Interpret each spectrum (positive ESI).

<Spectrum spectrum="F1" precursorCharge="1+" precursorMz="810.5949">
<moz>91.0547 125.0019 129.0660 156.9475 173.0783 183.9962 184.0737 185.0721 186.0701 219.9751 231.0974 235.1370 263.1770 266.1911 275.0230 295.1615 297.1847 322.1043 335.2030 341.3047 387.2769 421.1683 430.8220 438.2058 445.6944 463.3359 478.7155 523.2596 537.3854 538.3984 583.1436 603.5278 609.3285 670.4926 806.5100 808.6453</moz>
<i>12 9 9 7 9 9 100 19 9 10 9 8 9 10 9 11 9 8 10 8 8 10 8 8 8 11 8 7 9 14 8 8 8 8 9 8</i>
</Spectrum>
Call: PC 38:4, C46H84NO8P, [M+H]+; phosphatidylcholine by its class-specific fragments. RT 523 s.
Peak formulas, by exact mass: m/z 463.3359 C28H48O3P+; m/z 341.3047 C21H41O3+; m/z 322.1043 C12H21NO7P+; m/z 297.1847 C20H25O2+; m/z 266.1911 C19H24N+; m/z 263.1770 C13H28O3P+; m/z 184.0737 C5H15NO4P+; m/z 91.0547 C7H7+

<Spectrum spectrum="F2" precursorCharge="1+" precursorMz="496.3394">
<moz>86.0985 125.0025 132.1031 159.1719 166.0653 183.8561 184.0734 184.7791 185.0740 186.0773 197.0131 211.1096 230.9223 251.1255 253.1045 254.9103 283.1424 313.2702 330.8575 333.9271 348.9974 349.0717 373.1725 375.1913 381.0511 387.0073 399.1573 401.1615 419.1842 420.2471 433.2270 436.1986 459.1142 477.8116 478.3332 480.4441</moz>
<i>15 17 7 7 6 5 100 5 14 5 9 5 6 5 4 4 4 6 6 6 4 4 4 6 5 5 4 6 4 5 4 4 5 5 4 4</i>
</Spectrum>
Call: Ion formula C24H51NO7P+; adduct and structure open. Likely class: Glycerophospholipids. (p = 1.00). RT 400 s.
Peak formulas, by exact mass: m/z 211.1096 C8H20O4P+; m/z 184.0734 C5H15NO4P+; m/z 166.0653 C12H8N+

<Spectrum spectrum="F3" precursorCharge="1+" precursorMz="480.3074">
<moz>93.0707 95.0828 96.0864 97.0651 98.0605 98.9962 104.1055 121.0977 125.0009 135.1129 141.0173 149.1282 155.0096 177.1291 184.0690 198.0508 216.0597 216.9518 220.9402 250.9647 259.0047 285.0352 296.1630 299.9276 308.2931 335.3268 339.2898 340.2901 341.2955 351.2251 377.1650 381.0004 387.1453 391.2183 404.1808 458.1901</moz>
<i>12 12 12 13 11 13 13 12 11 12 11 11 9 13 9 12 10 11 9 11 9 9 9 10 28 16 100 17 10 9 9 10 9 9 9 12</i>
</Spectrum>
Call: Ion formula C23H47NO7P+; adduct and structure open. (p = 0.99). RT 416 s.
Peak formulas, by exact mass: m/z 339.2898 C21H39O3+; m/z 308.2931 C20H38NO+; m/z 296.1630 C12H27NO5P+; m/z 155.0096 C3H8O5P+; m/z 141.0173 C6H5O4+; m/z 98.0605 C5H8NO+; m/z 97.0651 C6H9O+; m/z 93.0707 C7H9+

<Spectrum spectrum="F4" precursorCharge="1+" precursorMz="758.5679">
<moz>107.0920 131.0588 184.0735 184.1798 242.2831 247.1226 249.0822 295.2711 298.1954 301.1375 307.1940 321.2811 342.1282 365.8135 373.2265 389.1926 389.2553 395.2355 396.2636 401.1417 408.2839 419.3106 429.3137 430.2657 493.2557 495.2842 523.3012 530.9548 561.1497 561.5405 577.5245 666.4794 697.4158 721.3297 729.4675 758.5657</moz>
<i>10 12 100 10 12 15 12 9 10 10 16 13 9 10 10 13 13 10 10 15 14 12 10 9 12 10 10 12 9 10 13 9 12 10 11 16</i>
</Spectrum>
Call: Lipid: PC 34:2 (C42H80NO8P, [M+H]+). RT 513 s.
Peak formulas, by exact mass: m/z 758.5657 C42H81NO8P+ precursor; m/z 577.5245 C40H67NO+•; m/z 561.5405 C41H69+; m/z 429.3137 C24H46O4P+; m/z 307.1940 C21H25NO+•; m/z 242.2831 C16H36N+; m/z 184.0735 C5H15NO4P+

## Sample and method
Organism: Mus musculus
Mass spectrometer: maXis
Run details: sex: female; method: extraction ethanol-water (9:1); C18 positive ESI; genotype: germ free; extract: ethanol-water (9:1); health: healthy
Data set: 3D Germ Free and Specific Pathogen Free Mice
